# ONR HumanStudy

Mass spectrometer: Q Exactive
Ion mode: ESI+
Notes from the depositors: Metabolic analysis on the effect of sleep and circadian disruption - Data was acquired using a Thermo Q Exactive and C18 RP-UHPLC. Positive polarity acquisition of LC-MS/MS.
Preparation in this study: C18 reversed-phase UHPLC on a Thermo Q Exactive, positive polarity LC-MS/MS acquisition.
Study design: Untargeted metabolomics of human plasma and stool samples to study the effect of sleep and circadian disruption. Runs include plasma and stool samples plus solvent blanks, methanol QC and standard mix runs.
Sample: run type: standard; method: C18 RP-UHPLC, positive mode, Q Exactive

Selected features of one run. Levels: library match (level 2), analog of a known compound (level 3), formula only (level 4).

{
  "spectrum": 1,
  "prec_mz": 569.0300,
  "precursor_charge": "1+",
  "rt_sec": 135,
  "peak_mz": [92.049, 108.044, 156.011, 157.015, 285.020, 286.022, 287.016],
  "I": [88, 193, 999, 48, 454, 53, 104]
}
Ion formula C20H19Cl2N8O4S2+; adduct and structure open. Estimated probability 1.00.
Structure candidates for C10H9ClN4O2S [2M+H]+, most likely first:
- Sulfachloropyridazine, Nc1ccc(S(=O)(=O)Nc2ccc(Cl)nn2)cc1: 0.30
- Sulfaclozine, Nc1ccc(S(=O)(=O)Nc2cncc(Cl)n2)cc1: 0.12
- other: 0.58
Peak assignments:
- m/z 92.049 C6H6N+
- m/z 108.044 C6H6NO+

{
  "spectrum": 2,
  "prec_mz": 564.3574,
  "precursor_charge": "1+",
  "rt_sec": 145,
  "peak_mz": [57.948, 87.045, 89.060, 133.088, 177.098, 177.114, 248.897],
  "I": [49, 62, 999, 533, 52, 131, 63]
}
Ion formula C24H54NO13+; adduct and structure open. Estimated probability 1.00.
Peak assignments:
- m/z 87.045 C4H7O2+
- m/z 89.060 C4H9O2+
- m/z 177.114 C8H17O4+

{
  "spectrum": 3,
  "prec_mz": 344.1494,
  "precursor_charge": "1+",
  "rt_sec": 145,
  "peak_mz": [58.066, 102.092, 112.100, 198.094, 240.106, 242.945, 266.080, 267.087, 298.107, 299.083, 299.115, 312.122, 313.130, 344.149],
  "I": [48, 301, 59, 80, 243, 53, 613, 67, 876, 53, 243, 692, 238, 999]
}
Likely formula C19H21NO5 ([M+H]+, ion C19H22NO5+). Estimated probability 0.90.
Peak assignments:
- m/z 58.066 C3H8N+
- m/z 102.092 C5H12NO+
- m/z 266.080 C16H12NO3+ (C3H10O2 lost)
- m/z 298.107 C17H16NO4+ (C2H6O lost)
- m/z 312.122 C18H18NO4+ (CH4O lost)
- m/z 344.149 C19H22NO5+ precursor

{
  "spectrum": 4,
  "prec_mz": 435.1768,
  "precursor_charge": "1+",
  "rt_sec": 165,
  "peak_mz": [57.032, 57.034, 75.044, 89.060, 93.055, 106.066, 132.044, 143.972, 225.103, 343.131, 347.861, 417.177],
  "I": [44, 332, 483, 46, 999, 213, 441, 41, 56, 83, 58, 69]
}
Likely formula C21H26N2O8 ([M+H]+, ion C21H27N2O8+). Likely class: Benzene and substituted derivatives. Estimated probability 0.97.
Structure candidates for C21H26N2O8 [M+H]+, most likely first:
- O=C(Nc1ccc(Cc2ccc(NC(=O)OCC(O)CO)cc2)cc1)OCC(O)CO (in silico): 0.22
- O=C(Nc1ccc(Cc2ccc(NC(=O)OC(CO)CO)cc2)cc1)OC(CO)CO: 0.08
- other: 0.70
Peak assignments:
- m/z 57.034 C3H5O+
- m/z 75.044 C3H7O2+
- m/z 89.060 C4H9O2+
- m/z 93.055 C3H9O3+
- m/z 106.066 C7H8N+
- m/z 132.044 C8H6NO+
- m/z 225.103 C14H13N2O+
- m/z 343.131 C18H19N2O5+ (C3H8O3 lost)

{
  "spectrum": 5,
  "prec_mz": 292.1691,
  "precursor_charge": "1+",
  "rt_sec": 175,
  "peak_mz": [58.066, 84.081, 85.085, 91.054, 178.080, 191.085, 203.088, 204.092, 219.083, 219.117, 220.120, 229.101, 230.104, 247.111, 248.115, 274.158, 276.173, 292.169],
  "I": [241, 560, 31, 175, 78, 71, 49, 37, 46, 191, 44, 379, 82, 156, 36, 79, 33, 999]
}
Likely formula C20H21NO ([M+H]+, ion C20H22NO+). Estimated probability 0.91.
Structure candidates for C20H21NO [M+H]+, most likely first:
- CN(C)CCC=C1c2ccccc2C2OC2c2ccccc21: 0.24
- CN(C)CCC=C1c2ccccc2CC(=O)c2ccccc21 (in silico): 0.14
- other: 0.62
Peak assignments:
- m/z 58.066 C3H8N+
- m/z 84.081 C5H10N+
- m/z 91.054 C7H7+
- m/z 191.085 C15H11+ (C5H11NO lost)
- m/z 219.083 C16H11O+ (C4H11N lost)
- m/z 219.117 C17H15+ (C3H7NO lost)
- m/z 229.101 C18H13+ (C2H9NO lost)
- m/z 247.111 C18H15O+ (C2H7N lost)
- m/z 274.158 C20H20N+ (H2O lost)
- m/z 292.169 C20H22NO+ precursor

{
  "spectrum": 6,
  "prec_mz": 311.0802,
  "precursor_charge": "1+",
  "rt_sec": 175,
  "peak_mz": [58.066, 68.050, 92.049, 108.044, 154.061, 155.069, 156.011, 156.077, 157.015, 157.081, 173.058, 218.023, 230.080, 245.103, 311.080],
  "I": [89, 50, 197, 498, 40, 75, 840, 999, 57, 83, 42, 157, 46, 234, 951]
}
Level 2: Sulfadimethoxine | C12H14N4O4S | [M+H]+ | COc1cc(NS(=O)(=O)c2ccc(N)cc2)nc(OC)n1 Alternative with the same formula: Sulfadoxine (COc1ncnc(NS(=O)(=O)c2ccc(N)cc2)c1OC).
Peak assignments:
- m/z 92.049 C6H6N+
- m/z 108.044 C6H6NO+
- m/z 154.061 C6H8N3O2+ (C6H7NO2S lost)
- m/z 156.011 C6H6NO2S+ (C6H9N3O2 lost)
- m/z 156.077 C6H10N3O2+ (C6H5NO2S lost)
- m/z 218.023 C6H8N3O4S+ (C6H7N lost)
- m/z 245.103 C12H13N4O2+ (H2O2S lost)
- m/z 311.080 C12H15N4O4S+ precursor

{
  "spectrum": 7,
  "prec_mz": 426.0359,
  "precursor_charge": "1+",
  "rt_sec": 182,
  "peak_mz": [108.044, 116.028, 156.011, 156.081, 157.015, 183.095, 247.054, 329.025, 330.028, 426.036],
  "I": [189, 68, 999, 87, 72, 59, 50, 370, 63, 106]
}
Likely formula C15H15N5O4S3 ([M+H]+, ion C15H16N5O4S3+). Likely class: Benzene and substituted derivatives. Estimated probability 1.00.
Structure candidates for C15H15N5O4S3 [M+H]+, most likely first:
- Cc1nnc(NS(=O)(=O)c2ccc(NS(=O)(=O)c3ccc(N)cc3)cc2)s1 (in silico): 0.22
- other: 0.78
Peak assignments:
- m/z 108.044 C6H6NO+
- m/z 116.028 C3H6N3S+
- m/z 156.011 C6H6NO2S+
- m/z 156.081 C11H10N+
- m/z 247.054 C12H11N2O2S+ (C3H5N3O2S2 lost)
- m/z 426.036 C15H16N5O4S3+ precursor

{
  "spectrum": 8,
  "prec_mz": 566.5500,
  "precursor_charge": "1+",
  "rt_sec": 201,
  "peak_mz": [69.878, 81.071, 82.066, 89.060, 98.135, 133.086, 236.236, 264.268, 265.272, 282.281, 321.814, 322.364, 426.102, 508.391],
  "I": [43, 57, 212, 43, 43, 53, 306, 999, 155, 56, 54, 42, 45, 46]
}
[M+H]+ of Cer 36:1;O2, C36H71NO3 (rule-based lipid annotation).
Peak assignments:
- m/z 81.071 C6H9+
- m/z 82.066 C5H8N+
- m/z 236.236 C16H30N+
- m/z 264.268 C18H34N+
- m/z 282.281 C18H36NO+

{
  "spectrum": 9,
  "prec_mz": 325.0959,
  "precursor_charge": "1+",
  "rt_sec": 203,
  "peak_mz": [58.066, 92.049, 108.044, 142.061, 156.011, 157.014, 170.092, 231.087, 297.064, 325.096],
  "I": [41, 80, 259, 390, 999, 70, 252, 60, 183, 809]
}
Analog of sulfacytine (CCn1ccc(NS(=O)(=O)c2ccc(N)cc2)nc1=O); mass difference +30.0106, +CH2O. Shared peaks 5, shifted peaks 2. Ion C13H17N4O4S+, neutral C13H16N4O4S. The formula is firmer than the structure.
Peak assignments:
- m/z 92.049 C6H6N+
- m/z 108.044 C6H6NO+
- m/z 142.061 C5H8N3O2+ (C8H9NO2S lost)
- m/z 156.011 C6H6NO2S+ (C7H11N3O2 lost)
- m/z 170.092 C7H12N3O2+ (C6H5NO2S lost)
- m/z 325.096 C13H17N4O4S+ precursor

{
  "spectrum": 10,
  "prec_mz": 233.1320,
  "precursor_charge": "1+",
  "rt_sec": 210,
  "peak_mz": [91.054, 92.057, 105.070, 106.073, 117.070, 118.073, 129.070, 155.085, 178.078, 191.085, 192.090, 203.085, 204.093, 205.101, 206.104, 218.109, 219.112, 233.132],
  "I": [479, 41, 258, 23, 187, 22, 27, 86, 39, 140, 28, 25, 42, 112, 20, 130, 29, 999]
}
Ion formula C18H17+; adduct and structure open. Estimated probability 1.00.
Peak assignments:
- m/z 91.054 C7H7+ (C11H10 lost)
- m/z 105.070 C8H9+ (C10H8 lost)
- m/z 117.070 C9H9+ (C9H8 lost)
- m/z 129.070 C10H9+ (C8H8 lost)
- m/z 155.085 C12H11+ (C6H6 lost)
- m/z 191.085 C15H11+ (C3H6 lost)
- m/z 203.085 C16H11+ (C2H6 lost)
- m/z 205.101 C16H13+ (C2H4 lost)
- m/z 233.132 C18H17+ precursor

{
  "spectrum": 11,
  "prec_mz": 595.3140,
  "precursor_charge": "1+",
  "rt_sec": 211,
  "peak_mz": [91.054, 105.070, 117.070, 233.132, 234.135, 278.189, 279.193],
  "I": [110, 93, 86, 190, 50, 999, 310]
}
Unknown.

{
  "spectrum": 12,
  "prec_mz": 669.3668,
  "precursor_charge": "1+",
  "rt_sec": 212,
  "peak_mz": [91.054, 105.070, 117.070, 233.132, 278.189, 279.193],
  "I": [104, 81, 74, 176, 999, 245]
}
Ion formula C42H50N2NaO4+; adduct and structure open. Estimated probability 0.91.
Structure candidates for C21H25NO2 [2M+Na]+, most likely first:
- CN(C)CCCC1(OC=O)c2ccccc2CCc2ccccc21 (in silico): 0.15
- other: 0.85
Peak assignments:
- m/z 91.054 C7H7+
- m/z 105.070 C8H9+
- m/z 117.070 C9H9+

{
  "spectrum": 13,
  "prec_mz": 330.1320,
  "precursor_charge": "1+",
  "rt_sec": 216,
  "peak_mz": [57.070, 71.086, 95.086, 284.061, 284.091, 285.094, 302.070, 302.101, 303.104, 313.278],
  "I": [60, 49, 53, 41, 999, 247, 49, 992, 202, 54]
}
Likely formula C18H19NO5 ([M+H]+, ion C18H20NO5+). Estimated probability 0.95.
Peak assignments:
- m/z 57.070 C4H9+
- m/z 71.086 C5H11+
- m/z 95.086 C7H11+
- m/z 284.091 C16H14NO4+ (C2H6O lost)
- m/z 302.101 C16H16NO5+ (C2H4 lost)

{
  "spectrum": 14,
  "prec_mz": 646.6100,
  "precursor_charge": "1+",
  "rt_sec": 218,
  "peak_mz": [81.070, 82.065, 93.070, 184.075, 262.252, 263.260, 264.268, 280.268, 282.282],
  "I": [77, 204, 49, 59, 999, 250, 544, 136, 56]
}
ceramide; Cer 42:3;O2; C42H79NO3; [M+H]+. Only the total of carbons and double bonds is known.
Peak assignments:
- m/z 81.070 C6H9+
- m/z 82.065 C5H8N+
- m/z 93.070 C7H9+
- m/z 262.252 C18H32N+
- m/z 264.268 C18H34N+

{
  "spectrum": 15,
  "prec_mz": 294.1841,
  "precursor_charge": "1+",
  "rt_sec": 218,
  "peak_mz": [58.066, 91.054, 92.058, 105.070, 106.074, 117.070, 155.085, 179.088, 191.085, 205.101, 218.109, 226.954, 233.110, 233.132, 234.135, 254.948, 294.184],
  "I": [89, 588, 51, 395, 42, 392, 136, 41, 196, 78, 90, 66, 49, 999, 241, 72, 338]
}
Ion formula C20H24NO+; adduct and structure open. Estimated probability 1.00.
Peak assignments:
- m/z 58.066 C3H8N+
- m/z 91.054 C7H7+
- m/z 105.070 C8H9+ (C12H15NO lost)
- m/z 117.070 C9H9+ (C11H15NO lost)
- m/z 155.085 C12H11+ (C8H13NO lost)
- m/z 191.085 C15H11+ (C5H13NO lost)
- m/z 205.101 C16H13+ (C4H11NO lost)
- m/z 233.132 C18H17+ (C2H7NO lost)
- m/z 294.184 C20H24NO+ precursor

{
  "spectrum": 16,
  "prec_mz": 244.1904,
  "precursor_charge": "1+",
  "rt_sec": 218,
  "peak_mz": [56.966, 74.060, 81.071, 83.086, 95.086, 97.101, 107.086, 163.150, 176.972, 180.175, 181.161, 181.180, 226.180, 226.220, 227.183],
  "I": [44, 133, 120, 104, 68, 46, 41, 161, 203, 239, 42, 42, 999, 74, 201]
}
Ion formula C13H26NO3+; adduct and structure open. Estimated probability 1.00.
Peak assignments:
- m/z 74.060 C3H8NO+ (C10H18O2 lost)
- m/z 81.071 C6H9+ (C7H17NO3 lost)
- m/z 83.086 C6H11+ (C7H15NO3 lost)
- m/z 95.086 C7H11+ (C6H15NO3 lost)
- m/z 97.101 C7H13+ (C6H13NO3 lost)
- m/z 107.086 C8H11+ (C5H15NO3 lost)
- m/z 180.175 C12H22N+ (CH2O2 + H2O lost)
- m/z 226.180 C13H24NO2+ (H2O lost)

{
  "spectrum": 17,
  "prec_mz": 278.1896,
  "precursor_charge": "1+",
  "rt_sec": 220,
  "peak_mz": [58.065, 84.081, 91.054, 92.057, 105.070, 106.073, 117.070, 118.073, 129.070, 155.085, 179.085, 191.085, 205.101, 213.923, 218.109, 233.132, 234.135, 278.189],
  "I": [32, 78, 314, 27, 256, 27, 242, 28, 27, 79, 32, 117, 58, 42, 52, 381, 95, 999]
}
Ion formula C20H24N+; adduct and structure open. Estimated probability 1.00.
Peak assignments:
- m/z 58.065 C3H8N+
- m/z 84.081 C5H10N+ (C15H14 lost)
- m/z 91.054 C7H7+ (C13H17N lost)
- m/z 105.070 C8H9+ (C12H15N lost)
- m/z 117.070 C9H9+ (C11H15N lost)
- m/z 129.070 C10H9+ (C10H15N lost)
- m/z 155.085 C12H11+ (C8H13N lost)
- m/z 179.085 C14H11+ (C6H13N lost)
- m/z 191.085 C15H11+ (C5H13N lost)
- m/z 205.101 C16H13+ (C4H11N lost)
- m/z 233.132 C18H17+ (C2H7N lost)
- m/z 278.189 C20H24N+ precursor

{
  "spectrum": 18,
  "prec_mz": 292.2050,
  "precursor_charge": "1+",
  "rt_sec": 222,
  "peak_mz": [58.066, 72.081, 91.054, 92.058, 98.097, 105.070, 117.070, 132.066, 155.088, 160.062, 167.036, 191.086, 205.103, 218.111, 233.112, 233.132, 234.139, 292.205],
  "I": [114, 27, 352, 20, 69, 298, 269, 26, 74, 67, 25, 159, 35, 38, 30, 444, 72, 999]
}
Likely formula C21H25N ([M+H]+, ion C21H26N+). Estimated probability 0.97.
Structure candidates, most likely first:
- CCN(C)CCC=C1c2ccccc2CCc2ccccc21 as [M+H]+: 0.44
- CC(C)NCCC=C1c2ccccc2CCc2ccccc21 as [M+H]+: 0.17
- C[N+](C)(C)CCC=C1c2ccccc2CCc2ccccc21 as [M]+: 0.06
- other: 0.33
Peak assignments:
- m/z 58.066 C3H8N+
- m/z 72.081 C4H10N+
- m/z 91.054 C7H7+
- m/z 98.097 C6H12N+ (C15H14 lost)
- m/z 105.070 C8H9+ (C13H17N lost)
- m/z 117.070 C9H9+ (C12H17N lost)
- m/z 191.086 C15H11+ (C6H15N lost)
- m/z 233.132 C18H17+ (C3H9N lost)
- m/z 292.205 C21H26N+ precursor

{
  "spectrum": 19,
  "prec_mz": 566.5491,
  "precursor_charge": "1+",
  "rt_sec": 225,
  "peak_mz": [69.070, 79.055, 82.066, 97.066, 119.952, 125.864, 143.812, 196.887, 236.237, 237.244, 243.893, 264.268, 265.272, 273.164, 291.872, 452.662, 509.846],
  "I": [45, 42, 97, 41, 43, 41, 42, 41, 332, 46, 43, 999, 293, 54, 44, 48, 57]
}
Likely formula C36H71NO3 ([M+H]+, ion C36H72NO3+). Estimated probability 0.96.
Peak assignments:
- m/z 69.070 C5H9+
- m/z 79.055 C6H7+
- m/z 82.066 C5H8N+
- m/z 97.066 C6H9O+
- m/z 236.237 C16H30N+
- m/z 264.268 C18H34N+

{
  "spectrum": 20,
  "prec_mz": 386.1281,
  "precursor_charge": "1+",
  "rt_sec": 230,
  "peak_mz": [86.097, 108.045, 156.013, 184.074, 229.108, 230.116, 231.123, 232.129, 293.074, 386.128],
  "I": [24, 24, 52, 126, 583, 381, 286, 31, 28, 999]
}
Likely formula C18H19N5O3S ([M+H]+, ion C18H20N5O3S+). Estimated probability 0.97.
Structure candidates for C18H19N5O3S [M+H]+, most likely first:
- Nc1ccc(S(=O)(=O)Nc2nc3ccccc3nc2N2CCOCC2)cc1: 0.11
- other: 0.89
Peak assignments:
- m/z 86.097 C5H12N+
- m/z 108.045 C6H6NO+
- m/z 229.108 C12H13N4O+ (C6H7NO2S lost)
- m/z 231.123 C12H15N4O+ (C6H5NO2S lost)
- m/z 293.074 C17H13N2OS+ (CH7N3O2 lost)
- m/z 386.128 C18H20N5O3S+ precursor

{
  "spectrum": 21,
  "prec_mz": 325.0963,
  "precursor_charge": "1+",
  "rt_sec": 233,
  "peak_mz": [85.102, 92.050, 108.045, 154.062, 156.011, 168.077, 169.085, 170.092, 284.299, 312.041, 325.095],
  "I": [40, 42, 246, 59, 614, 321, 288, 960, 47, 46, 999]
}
Likely formula C13H16N4O4S ([M+H]+, ion C13H17N4O4S+). Likely class: Benzene and substituted derivatives. Estimated probability 0.99.
Structure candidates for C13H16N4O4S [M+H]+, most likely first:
- COc1cc(N(C)S(=O)(=O)c2ccc(N)cc2)nc(OC)n1: 0.24
- COc1cc(OC)nc(N(C)S(=O)(=O)c2ccc(N)cc2)n1: 0.06
- other: 0.70
Peak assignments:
- m/z 85.102 C6H13+
- m/z 92.050 C6H6N+
- m/z 108.045 C6H6NO+
- m/z 154.062 C6H8N3O2+ (C7H9NO2S lost)
- m/z 156.011 C6H6NO2S+ (C7H11N3O2 lost)
- m/z 168.077 C7H10N3O2+ (C6H7NO2S lost)
- m/z 169.085 C9H13O3+ (C4H4N4OS lost)
- m/z 170.092 C7H12N3O2+ (C6H5NO2S lost)
- m/z 325.095 C13H17N4O4S+ precursor

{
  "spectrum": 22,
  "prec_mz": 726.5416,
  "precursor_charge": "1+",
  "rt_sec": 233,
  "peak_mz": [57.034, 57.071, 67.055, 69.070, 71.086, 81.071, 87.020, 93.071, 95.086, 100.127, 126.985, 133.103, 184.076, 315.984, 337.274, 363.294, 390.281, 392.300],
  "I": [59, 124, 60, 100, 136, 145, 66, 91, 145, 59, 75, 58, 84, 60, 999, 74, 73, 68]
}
Ion formula C41H77NO7P+; adduct and structure open. Likely class: Glycerophospholipids. Estimated probability 1.00.
Peak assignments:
- m/z 57.034 C3H5O+
- m/z 57.071 C4H9+
- m/z 67.055 C5H7+
- m/z 69.070 C5H9+
- m/z 71.086 C5H11+
- m/z 81.071 C6H9+
- m/z 93.071 C7H9+
- m/z 95.086 C7H11+
- m/z 184.076 C12H10NO+
- m/z 337.274 C21H37O3+

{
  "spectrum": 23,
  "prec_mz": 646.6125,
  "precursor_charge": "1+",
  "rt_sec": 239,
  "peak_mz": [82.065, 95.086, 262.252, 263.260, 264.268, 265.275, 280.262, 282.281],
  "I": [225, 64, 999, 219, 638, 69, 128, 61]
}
[M+H]+ of Cer 42:3;O2, C42H79NO3 (rule-based lipid annotation).
Peak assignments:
- m/z 82.065 C5H8N+
- m/z 95.086 C7H11+
- m/z 262.252 C18H32N+
- m/z 264.268 C18H34N+
- m/z 280.262 C18H34NO+
- m/z 282.281 C18H36NO+

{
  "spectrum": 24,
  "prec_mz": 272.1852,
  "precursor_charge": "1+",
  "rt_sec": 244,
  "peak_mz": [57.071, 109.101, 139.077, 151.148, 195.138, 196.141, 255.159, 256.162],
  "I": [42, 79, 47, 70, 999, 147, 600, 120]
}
Likely formula C14H22O4 ([M+NH4]+, ion C14H26NO4+). Estimated probability 0.99.
Structure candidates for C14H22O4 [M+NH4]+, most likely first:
- CCC1(C(C)C)OC(=O)C(=C(C)OC(C)=O)C1C: 0.17
- CC(C)(C)CC(C)(C)C1=CC(=O)OC1CC(=O)O: 0.06
- CCC1(CC)OC(=O)C(=C(C)OC(C)=O)C1(C)C: 0.05
- other: 0.72
Peak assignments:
- m/z 57.071 C4H9+
- m/z 109.101 C8H13+ (C6H13NO4 lost)
- m/z 151.148 C11H19+ (C3H7NO4 lost)
- m/z 195.138 C12H19O2+ (C2H7NO2 lost)
- m/z 255.159 C14H23O4+ (NH3 lost)

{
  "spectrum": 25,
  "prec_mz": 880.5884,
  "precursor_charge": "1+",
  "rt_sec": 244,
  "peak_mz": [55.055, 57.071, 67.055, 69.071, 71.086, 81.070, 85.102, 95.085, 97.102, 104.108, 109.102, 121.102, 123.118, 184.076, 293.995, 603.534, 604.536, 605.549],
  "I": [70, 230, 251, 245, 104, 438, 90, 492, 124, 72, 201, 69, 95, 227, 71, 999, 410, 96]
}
Ion formula C45H87NO13P+; adduct and structure open. Estimated probability 0.98.
Peak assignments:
- m/z 55.055 C4H7+
- m/z 57.071 C4H9+
- m/z 67.055 C5H7+
- m/z 69.071 C5H9+
- m/z 71.086 C5H11+
- m/z 81.070 C6H9+
- m/z 85.102 C6H13+
- m/z 95.085 C7H11+
- m/z 97.102 C7H13+
- m/z 109.102 C8H13+
- m/z 121.102 C9H13+
- m/z 123.118 C9H15+
- m/z 184.076 C12H10NO+
- m/z 603.534 C39H71O4+
- m/z 605.549 C39H73O4+

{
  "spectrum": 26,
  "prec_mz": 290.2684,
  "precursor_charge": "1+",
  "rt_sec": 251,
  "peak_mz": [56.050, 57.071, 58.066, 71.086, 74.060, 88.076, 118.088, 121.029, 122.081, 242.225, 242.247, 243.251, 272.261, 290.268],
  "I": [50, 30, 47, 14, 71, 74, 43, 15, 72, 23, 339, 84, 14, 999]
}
Likely formula C16H35NO3 ([M+H]+, ion C16H36NO3+). Estimated probability 0.90.
Structure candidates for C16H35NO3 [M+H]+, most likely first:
- N,N-bis(2-hydroxyethyl)dodecan-1-amine oxide, CCCCCCCCCCCC[N+]([O-])(CCO)CCO: 0.49
- other: 0.51
Peak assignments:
- m/z 56.050 C3H6N+
- m/z 57.071 C4H9+
- m/z 58.066 C3H8N+
- m/z 71.086 C5H11+
- m/z 74.060 C3H8NO+
- m/z 88.076 C4H10NO+
- m/z 118.088 C5H12NO2+ (C11H24O lost)
- m/z 122.081 C4H12NO3+ (C12H24 lost)
- m/z 242.247 C15H32NO+ (CH4O2 lost)
- m/z 272.261 C16H34NO2+ (H2O lost)
- m/z 290.268 C16H36NO3+ precursor

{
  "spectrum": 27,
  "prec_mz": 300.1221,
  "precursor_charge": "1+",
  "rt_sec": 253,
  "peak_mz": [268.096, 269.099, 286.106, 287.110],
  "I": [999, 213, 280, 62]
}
Likely formula C17H17NO4 ([M+H]+, ion C17H18NO4+). Estimated probability 0.98.
Structure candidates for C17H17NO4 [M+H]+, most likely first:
- COC(=O)c1cc2cc3c4c(c2oc1=O)CCCN4CCC3 (in silico): 0.20
- other: 0.80
Peak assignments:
- m/z 268.096 C16H14NO3+ (CH4O lost)
- m/z 286.106 C16H16NO4+ (CH2 lost)

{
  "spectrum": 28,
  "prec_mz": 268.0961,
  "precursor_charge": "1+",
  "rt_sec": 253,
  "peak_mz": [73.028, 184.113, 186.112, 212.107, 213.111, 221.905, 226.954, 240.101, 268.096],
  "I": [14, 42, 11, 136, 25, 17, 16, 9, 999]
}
Ion formula C16H14NO3+; adduct and structure open. Estimated probability 0.99.
Structure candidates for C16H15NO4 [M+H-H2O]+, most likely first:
- Coumarin 343, O=C(O)c1cc2cc3c4c(c2oc1=O)CCCN4CCC3: 0.30
- other: 0.70
Peak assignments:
- m/z 73.028 C3H5O2+ (C13H9NO lost)
- m/z 184.113 C13H14N+ (C3O3 lost)
- m/z 212.107 C14H14NO+ (C2O2 lost)
- m/z 240.101 C15H14NO2+ (CO lost)
- m/z 268.096 C16H14NO3+ precursor

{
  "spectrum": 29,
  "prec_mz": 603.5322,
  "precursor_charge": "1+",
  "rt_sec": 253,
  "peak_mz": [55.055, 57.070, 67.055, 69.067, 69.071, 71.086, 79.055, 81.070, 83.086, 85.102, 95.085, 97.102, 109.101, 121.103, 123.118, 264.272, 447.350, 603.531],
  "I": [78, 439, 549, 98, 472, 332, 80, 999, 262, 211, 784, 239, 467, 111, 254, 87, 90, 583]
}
Likely formula C39H72O5 ([M+H-H2O]+, ion C39H71O4+). Estimated probability 0.90.
Peak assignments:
- m/z 55.055 C4H7+
- m/z 57.070 C4H9+
- m/z 67.055 C5H7+
- m/z 69.071 C5H9+
- m/z 71.086 C5H11+
- m/z 79.055 C6H7+
- m/z 81.070 C6H9+
- m/z 83.086 C6H11+
- m/z 85.102 C6H13+
- m/z 95.085 C7H11+
- m/z 97.102 C7H13+
- m/z 109.101 C8H13+
- m/z 121.103 C9H13+
- m/z 123.118 C9H15+
- m/z 447.350 C28H47O4+ (C11H24 lost)
- m/z 603.531 C39H71O4+ precursor
